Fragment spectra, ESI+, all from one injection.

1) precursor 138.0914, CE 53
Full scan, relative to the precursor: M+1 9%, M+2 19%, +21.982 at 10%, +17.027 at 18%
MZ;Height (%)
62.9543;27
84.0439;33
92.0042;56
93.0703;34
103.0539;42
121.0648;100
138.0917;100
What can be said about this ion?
Ion C8H12NO+, likely [M+H]+ of C8H11NO; structure open. Confidence 0.95. tR 29.9 min.
Chance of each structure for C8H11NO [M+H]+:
Tyramine, NCCc1ccc(O)cc1, p=0.07
2-Phenylglycinol, NC(CO)c1ccccc1, p=0.03
other, p=0.90

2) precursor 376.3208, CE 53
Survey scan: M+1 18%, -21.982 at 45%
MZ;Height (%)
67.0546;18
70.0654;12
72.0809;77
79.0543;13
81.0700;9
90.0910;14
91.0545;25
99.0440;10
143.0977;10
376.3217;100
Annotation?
Ion C24H42NO2+, likely [M+H]+ of C24H41NO2; structure open. Confidence 0.90. tR 29.9 min.
Chance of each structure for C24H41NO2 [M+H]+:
CCCCCC=CCC=CCC=CCC=CCCCC(=O)OCCN(C)C, p=0.46
CCCCCCC#CC1CCCC1CC=CCCCC(=O)OCCN(C)C, p=0.09
N-(4-hydroxybutyl)icosa-5,8,11,14-tetraenamide, CCCCCC=CCC=CCC=CCC=CCCCC(=O)NCCCCO, p=0.08
other, p=0.37

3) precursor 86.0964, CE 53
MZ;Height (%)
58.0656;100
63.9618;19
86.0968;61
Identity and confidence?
The ion is C5H12N+. This ion alone may not settle the call. Confidence 0.98. tR 29.9 min.

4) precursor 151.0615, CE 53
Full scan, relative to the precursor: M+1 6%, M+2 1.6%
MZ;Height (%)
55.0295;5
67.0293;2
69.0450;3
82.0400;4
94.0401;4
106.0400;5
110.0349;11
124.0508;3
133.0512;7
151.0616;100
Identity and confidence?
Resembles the [M+H]+ spectrum of Hypoxanthine (O=c1[nH]cnc2[nH]cnc12, m/z 137.0458); the precursor differs by +CH2. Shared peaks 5, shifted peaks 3. Likely C6H6N4O, observed as [M+H]+. The formula is firmer than the structure. tR 30.0 min.

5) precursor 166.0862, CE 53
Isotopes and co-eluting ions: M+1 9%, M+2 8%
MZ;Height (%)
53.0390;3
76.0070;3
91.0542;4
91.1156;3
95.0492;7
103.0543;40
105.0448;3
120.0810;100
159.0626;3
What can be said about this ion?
[M+H]+ of C9H11NO2: Phenylalanine, NC(Cc1ccccc1)C(=O)O. Confidence 0.95. tR 30.0 min.
Chance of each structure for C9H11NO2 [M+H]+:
Phenylalanine, NC(Cc1ccccc1)C(=O)O, p=0.95
other, p=0.05

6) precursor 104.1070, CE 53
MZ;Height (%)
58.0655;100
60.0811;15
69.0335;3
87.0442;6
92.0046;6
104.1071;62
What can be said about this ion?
The ion is C5H14NO+. Confidence 1.00. tR 30.0 min.

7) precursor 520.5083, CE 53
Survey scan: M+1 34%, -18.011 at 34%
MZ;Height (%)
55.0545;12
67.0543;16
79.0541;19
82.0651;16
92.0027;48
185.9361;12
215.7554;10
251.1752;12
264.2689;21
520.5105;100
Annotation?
[M+H-H2O]+ of Cer 18:1;O2/16:0, C34H67NO3 (rule-based lipid annotation). tR 30.0 min.

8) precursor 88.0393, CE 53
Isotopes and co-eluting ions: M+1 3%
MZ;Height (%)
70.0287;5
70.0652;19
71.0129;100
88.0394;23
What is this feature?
The ion is C3H6NO2+. Confidence 1.00. tR 30.0 min.

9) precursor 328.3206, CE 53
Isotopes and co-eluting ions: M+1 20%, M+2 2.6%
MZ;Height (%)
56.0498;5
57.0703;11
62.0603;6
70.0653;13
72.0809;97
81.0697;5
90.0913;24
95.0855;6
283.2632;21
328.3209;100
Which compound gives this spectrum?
Ion C20H42NO2+, likely [M+H]+ of C20H41NO2; structure open. Confidence 0.96. tR 30.0 min.
Chance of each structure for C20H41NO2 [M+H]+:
2-(dimethylamino)ethyl hexadecanoate, CCCCCCCCCCCCCCCC(=O)OCCN(C)C, p=0.16
1-(dimethylamino)ethyl hexadecanoate, CCCCCCCCCCCCCCCC(=O)OC(C)N(C)C, p=0.09
other, p=0.75

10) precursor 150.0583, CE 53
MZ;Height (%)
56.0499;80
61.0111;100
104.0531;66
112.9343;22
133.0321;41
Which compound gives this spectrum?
Unknown. tR 30.0 min.

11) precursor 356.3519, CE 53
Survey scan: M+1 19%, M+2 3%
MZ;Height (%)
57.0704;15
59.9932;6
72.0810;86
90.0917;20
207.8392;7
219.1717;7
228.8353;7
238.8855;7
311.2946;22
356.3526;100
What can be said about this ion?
Ion C22H46NO2+, likely [M+H]+ of C22H45NO2; structure open. Confidence 0.96. tR 30.0 min.
Chance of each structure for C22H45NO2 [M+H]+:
2-(dimethylamino)ethyl octadecanoate, CCCCCCCCCCCCCCCCCC(=O)OCCN(C)C, p=0.28
1-(dimethylamino)ethyl octadecanoate, CCCCCCCCCCCCCCCCCC(=O)OC(C)N(C)C, p=0.04
other, p=0.68

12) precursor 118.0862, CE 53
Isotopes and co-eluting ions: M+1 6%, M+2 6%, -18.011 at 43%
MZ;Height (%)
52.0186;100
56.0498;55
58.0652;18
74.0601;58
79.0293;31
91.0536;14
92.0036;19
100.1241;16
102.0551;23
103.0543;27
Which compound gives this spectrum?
The ion is C5H12NO2+. Confidence 0.99. tR 30.0 min.

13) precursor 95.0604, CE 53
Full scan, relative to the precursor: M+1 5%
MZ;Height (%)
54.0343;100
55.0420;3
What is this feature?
The ion is C5H7N2+. Confidence 1.00. tR 30.1 min.

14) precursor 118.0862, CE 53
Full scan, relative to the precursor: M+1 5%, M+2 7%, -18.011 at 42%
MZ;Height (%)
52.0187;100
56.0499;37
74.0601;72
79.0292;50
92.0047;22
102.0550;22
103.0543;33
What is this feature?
The ion is C5H12NO2+. Confidence 0.99. tR 30.2 min.

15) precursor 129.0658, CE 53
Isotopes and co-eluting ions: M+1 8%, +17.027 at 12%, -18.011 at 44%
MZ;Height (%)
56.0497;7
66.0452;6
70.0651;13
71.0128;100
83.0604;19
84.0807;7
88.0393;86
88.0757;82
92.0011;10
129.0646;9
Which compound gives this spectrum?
The ion is C5H9N2O2+. Confidence 1.00. tR 30.2 min.

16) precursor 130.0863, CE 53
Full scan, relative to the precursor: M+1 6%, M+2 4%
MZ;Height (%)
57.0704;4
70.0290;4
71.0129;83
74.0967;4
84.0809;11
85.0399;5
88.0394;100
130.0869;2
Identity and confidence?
Ion C6H12NO2+, likely [M+H]+ of C6H11NO2; structure open. Confidence 0.95. tR 30.2 min.
Chance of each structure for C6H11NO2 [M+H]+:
CC(C)NC(=O)C=CO (in silico), p=0.09
3-propoxyprop-2-enamide, CCCOC=CC(N)=O, p=0.03
3-hydroxy-N-propylprop-2-enamide, CCCNC(=O)C=CO, p=0.03
other, p=0.85

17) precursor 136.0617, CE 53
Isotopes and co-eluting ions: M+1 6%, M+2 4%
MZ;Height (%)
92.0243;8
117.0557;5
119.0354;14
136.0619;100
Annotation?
The ion is C5H6N5+. Confidence 1.00. tR 30.2 min.

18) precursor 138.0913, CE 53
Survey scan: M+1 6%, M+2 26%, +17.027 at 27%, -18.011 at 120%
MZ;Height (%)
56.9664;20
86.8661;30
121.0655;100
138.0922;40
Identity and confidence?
The ion is C8H12NO+. Confidence 0.97. tR 30.3 min.

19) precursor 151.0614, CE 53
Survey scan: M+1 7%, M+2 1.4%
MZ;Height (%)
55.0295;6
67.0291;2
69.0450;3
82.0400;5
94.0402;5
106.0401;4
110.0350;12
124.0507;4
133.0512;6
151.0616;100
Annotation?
The ion is C6H7N4O+. Confidence 1.00. tR 30.4 min.

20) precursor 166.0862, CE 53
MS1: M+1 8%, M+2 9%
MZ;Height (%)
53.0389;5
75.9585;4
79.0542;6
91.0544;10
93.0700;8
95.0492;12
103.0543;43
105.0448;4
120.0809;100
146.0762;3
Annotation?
Neutral formula C9H11NO2 ([M+H]+); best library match Phenylalanine, SMILES C(N)(Cc1ccccc1)C(=O)O. Regioisomers cannot be ruled out by MS2. tR 30.4 min.

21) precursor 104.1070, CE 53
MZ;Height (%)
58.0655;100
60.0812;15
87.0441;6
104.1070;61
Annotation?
The ion is C5H14NO+. Confidence 1.00. tR 30.4 min.

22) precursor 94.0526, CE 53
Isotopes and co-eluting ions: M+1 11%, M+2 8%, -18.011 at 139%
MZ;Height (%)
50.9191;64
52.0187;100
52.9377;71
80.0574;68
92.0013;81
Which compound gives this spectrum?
Unknown. tR 30.4 min.

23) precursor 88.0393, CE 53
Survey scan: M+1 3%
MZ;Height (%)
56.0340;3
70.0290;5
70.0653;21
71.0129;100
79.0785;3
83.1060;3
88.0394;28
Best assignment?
The ion is C3H6NO2+. Confidence 1.00. tR 30.4 min.

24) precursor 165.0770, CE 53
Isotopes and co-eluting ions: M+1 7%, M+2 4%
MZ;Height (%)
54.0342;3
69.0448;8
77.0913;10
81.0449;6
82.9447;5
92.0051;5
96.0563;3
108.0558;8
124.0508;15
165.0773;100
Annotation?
The ion is C7H9N4O+. Confidence 1.00. tR 30.4 min.

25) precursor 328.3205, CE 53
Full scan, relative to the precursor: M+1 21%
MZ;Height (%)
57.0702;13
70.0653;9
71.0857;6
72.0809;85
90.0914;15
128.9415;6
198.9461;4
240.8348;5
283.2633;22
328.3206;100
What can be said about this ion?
Ion C20H42NO2+, likely [M+H]+ of C20H41NO2; structure open. Confidence 0.96. tR 30.4 min.
Chance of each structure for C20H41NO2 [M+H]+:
2-(dimethylamino)ethyl hexadecanoate, CCCCCCCCCCCCCCCC(=O)OCCN(C)C, p=0.16
1-(dimethylamino)ethyl hexadecanoate, CCCCCCCCCCCCCCCC(=O)OC(C)N(C)C, p=0.09
other, p=0.75

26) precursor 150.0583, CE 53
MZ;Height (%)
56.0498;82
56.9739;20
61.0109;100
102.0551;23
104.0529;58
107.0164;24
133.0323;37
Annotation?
Methionine, C5H11NO2S, [M+H]+, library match (level 2). SMILES CSCCC(N)C(=O)O Isomers are not excluded. tR 30.4 min.

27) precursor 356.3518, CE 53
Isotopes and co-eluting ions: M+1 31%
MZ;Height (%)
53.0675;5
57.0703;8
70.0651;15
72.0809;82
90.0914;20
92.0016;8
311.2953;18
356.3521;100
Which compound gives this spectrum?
Ion C22H46NO2+, likely [M+H]+ of C22H45NO2; structure open. Confidence 0.99. tR 30.4 min.
Chance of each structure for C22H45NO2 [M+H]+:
2-(dimethylamino)ethyl octadecanoate, CCCCCCCCCCCCCCCCCC(=O)OCCN(C)C, p=0.28
1-(dimethylamino)ethyl octadecanoate, CCCCCCCCCCCCCCCCCC(=O)OC(C)N(C)C, p=0.04
other, p=0.68

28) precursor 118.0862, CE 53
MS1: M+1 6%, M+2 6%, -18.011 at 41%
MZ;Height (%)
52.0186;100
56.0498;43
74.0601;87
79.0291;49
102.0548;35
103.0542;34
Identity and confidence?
The ion is C5H12NO2+. Confidence 0.99. tR 30.4 min.

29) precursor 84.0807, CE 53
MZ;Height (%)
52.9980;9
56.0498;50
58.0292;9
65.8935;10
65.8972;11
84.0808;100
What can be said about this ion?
The ion is C5H10N+. Possibly formed in the source. Confidence 1.00. tR 30.5 min.

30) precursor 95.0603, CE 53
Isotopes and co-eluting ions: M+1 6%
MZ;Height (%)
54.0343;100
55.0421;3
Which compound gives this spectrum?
The ion is C5H7N2+. Confidence 1.00. tR 30.5 min.

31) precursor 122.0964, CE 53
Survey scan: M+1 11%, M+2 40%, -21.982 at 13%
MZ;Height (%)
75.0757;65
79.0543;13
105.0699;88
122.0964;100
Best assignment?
The ion is C8H12N+. Confidence 1.00. tR 30.6 min.

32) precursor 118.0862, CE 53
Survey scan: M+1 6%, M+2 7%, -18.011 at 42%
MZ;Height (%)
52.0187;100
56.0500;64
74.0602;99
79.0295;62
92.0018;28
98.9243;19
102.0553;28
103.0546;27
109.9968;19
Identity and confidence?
The ion is C5H12NO2+. Confidence 0.99. tR 30.6 min.

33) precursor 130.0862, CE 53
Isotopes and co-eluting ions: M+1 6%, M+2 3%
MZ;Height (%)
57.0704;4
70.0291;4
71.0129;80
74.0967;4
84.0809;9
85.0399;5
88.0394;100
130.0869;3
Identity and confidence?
Ion C6H12NO2+, likely [M+H]+ of C6H11NO2; structure open. Confidence 0.95. tR 30.6 min.
Chance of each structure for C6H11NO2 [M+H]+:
CC(C)NC(=O)C=CO (in silico), p=0.09
3-propoxyprop-2-enamide, CCCOC=CC(N)=O, p=0.03
3-hydroxy-N-propylprop-2-enamide, CCCNC(=O)C=CO, p=0.03
other, p=0.85

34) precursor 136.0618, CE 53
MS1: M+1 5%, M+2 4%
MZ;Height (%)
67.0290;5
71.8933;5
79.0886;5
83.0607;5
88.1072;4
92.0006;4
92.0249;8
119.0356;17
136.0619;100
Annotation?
The ion is C5H6N5+. Likely class: Imidazopyrimidines. Confidence 1.00. tR 30.6 min.

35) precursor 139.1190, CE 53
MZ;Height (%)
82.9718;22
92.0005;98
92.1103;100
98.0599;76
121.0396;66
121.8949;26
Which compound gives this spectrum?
Not annotated. tR 30.6 min.

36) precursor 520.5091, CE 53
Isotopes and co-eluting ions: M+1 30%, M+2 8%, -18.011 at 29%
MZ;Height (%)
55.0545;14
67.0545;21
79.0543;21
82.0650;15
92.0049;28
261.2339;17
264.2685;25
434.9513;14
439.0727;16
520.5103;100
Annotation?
Head-group and chain ions give ceramide: Cer 18:1;O2/16:0, C34H67NO3, [M+H-H2O]+. tR 30.6 min.

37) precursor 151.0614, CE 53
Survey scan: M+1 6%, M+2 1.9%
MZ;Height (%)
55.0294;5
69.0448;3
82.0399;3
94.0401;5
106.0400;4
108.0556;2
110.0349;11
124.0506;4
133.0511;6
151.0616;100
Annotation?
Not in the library, but it fragments like Hypoxanthine (O=c1[nH]cnc2[nH]cnc12) offset by +14.0157 = +CH2. 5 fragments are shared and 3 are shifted. So [M+H]+ of C6H6N4O. The formula is firmer than the structure. tR 30.7 min.

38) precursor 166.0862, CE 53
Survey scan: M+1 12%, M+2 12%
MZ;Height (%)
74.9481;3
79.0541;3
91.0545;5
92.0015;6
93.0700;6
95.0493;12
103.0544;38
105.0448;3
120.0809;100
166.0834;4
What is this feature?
Neutral formula C9H11NO2 ([M+H]+); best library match Phenylalanine, SMILES NC(Cc1ccccc1)C(=O)O. tR 30.7 min.

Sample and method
Organism or sample type: Mus musculus
MS platform: Thermo Q Exactive Orbitrap
Study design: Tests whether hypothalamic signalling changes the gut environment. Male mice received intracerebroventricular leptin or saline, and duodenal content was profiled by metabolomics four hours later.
Time: 4 h after injection
Material: duodenum intestinal content
Treatment: intracerebroventricular leptin
Dose: 3 µg per mouse
Sample: treatment group: Leptin
Dataset: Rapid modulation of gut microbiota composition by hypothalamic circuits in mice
